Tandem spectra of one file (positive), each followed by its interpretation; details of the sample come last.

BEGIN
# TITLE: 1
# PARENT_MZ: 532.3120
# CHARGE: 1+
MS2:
103.0390 (1.00) [C4H7O3+]
451.2690 (0.93) [C25H39O7+ (CH7NO3 lost)]
289.1802 (0.66) [C18H25O3+]
245.1537 (0.56) [C16H21O2+]
497.2758 (0.54) [C26H41O9+ (H2O + NH3 lost)]
161.0961 (0.43) [C11H13O+]
143.1067 (0.39) [C8H15O2+]
87.0443 (0.33) [C4H7O2+]
131.0697 (0.32) [C6H11O3+]
227.1435 (0.28) [C16H19O+]
365.2307 (0.21)
97.1013 (0.18) [C7H13+]
333.2077 (0.16)
189.0915 (0.16) [C12H13O2+]
END
Likely formula C26H42O10 ([M+NH4]+, ion C26H46NO10+). (p = 0.93). Eluted at 502 s.

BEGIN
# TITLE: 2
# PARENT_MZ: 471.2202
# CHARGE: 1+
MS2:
123.0415 (1.00) [C5H8NaO2+]
193.0834 (0.57) [C9H14NaO3+]
209.0793 (0.47) [C9H14NaO4+]
137.0575 (0.28) [C6H10NaO2+]
207.0991 (0.18) [C10H16NaO3+]
237.1100 (0.17) [C11H18NaO4+]
181.0837 (0.16) [C8H14NaO3+]
223.0945 (0.15) [C10H16NaO4+]
197.0784 (0.14) [C8H14NaO4+]
281.1360 (0.14) [C13H22NaO5+]
251.1261 (0.14) [C12H20NaO4+]
311.1472 (0.13) [C14H24NaO6+]
283.1173 (0.12) [C14H19O6+]
97.0648 (0.12) [C6H9O+]
END
Likely formula C21H36O10 ([M+Na]+, ion C21H36NaO10+). (p = 0.92). Eluted at 519 s.

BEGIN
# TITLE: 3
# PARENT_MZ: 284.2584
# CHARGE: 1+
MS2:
141.1274 (1.00) [C9H17O+]
243.1357 (0.89)
81.0701 (0.75) [C6H9+]
231.2109 (0.66) [C17H27+ (2 H2O + NH3 lost)]
95.0856 (0.60) [C7H11+]
109.1013 (0.57) [C8H13+]
249.2215 (0.52) [C17H29O+ (H2O + NH3 lost)]
123.1168 (0.52) [C9H15+]
83.0857 (0.48) [C6H11+]
97.1013 (0.44) [C7H13+]
284.2601 (0.40) [C17H34NO2+ (precursor)]
267.2319 (0.35) [C17H31O2+ (NH3 lost)]
111.1169 (0.22) [C8H15+]
135.1170 (0.19) [C10H15+]
END
Ion formula C17H34NO2+; adduct and structure open. (p = 1.00). Eluted at 618 s.

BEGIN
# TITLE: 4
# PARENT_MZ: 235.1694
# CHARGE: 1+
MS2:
235.1694 (1.00) [C15H23O2+ (precursor)]
179.1068 (0.23) [C11H15O2+ (C4H8 lost)]
117.0545 (0.03)
175.1117 (0.03) [C12H15O+ (C3H8O lost)]
133.1012 (0.03) [C10H13+]
217.1587 (0.02) [C15H21O+ (H2O lost)]
119.0858 (0.02) [C9H11+]
161.1324 (0.02) [C12H17+ (C3H6O2 lost)]
161.0960 (0.02) [C11H13O+ (C4H10O lost)]
123.0439 (0.02) [C7H7O2+]
95.0854 (0.02) [C7H11+]
121.1011 (0.02) [C9H13+]
107.0856 (0.02) [C8H11+]
109.1009 (0.02) [C8H13+]
END
Likely formula C15H22O2 ([M+H]+, ion C15H23O2+). (p = 0.84). Eluted at 620 s.
Chance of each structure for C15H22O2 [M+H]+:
- 3,5-Ditert-butyl-4-hydroxybenzaldehyde, CC(C)(C)c1cc(C=O)cc(C(C)(C)C)c1O 16%
- 3,5-Di-tert-butylsalicylaldehyde, CC(C)(C)c1cc(C=O)c(O)c(C(C)(C)C)c1 4%
- none of these 80%

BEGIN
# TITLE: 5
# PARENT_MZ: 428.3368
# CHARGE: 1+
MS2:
271.1541 (1.00) [C14H23O5+]
89.0599 (0.67)
121.0649 (0.65) [C8H9O+]
428.3366 (0.56) [C24H46NO5+ (precursor)]
165.0912 (0.43) [C10H13O2+]
133.0861 (0.37)
316.1826 (0.24)
166.0945 (0.23)
123.0803 (0.22)
122.0682 (0.21)
109.1013 (0.21) [C8H13+]
360.1459 (0.20)
383.2797 (0.18) [C22H39O5+ (C2H7N lost)]
375.2887 (0.16) [C24H39O3+ (2 H2O + NH3 lost)]
END
Likely formula C24H42O5 ([M+NH4]+, ion C24H46NO5+). (p = 0.90). Eluted at 627 s.

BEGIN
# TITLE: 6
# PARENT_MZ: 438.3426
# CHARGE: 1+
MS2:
227.2008 (1.00) [C14H27O2+]
195.1230 (0.40) [C8H19O5+]
89.0599 (0.26) [C4H9O2+]
133.0858 (0.15) [C6H13O3+]
97.0646 (0.12) [C6H9O+]
123.0805 (0.09)
99.0442 (0.08) [C5H7O2+]
123.0415 (0.06)
109.0650 (0.06) [C7H9O+]
95.0855 (0.06) [C7H11+]
113.0597 (0.06) [C6H9O2+]
109.1014 (0.06) [C8H13+]
111.0806 (0.06) [C7H11O+]
101.0597 (0.05) [C5H9O2+]
END
Likely formula C22H44O7 ([M+NH4]+, ion C22H48NO7+). (p = 0.95). Eluted at 640 s.
Chance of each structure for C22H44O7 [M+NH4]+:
- CCCCCCCCCCCC(=O)OCCOCCOCCOCCOCCO 44%
- none of these 56%

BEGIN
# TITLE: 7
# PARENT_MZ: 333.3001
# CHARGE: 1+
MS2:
89.0598 (1.00)
151.0966 (0.66) [C6H15O4+]
85.1013 (0.47) [C6H13+]
133.0860 (0.23)
91.0542 (0.19) [C7H7+]
241.2724 (0.13)
107.0704 (0.07) [C4H11O3+]
92.0576 (0.06)
240.2689 (0.06)
275.1258 (0.04)
99.1169 (0.04)
123.1167 (0.03)
109.1010 (0.02)
123.0804 (0.02)
END
Ion formula C19H41O4+; adduct and structure open. Class: Organooxygen compounds. (p = 1.00). Eluted at 655 s.

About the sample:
Source given for the study: environmental samples
MS platform: Q Exactive
Extract: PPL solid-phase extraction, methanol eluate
Setting: dark incubation experiment
Material: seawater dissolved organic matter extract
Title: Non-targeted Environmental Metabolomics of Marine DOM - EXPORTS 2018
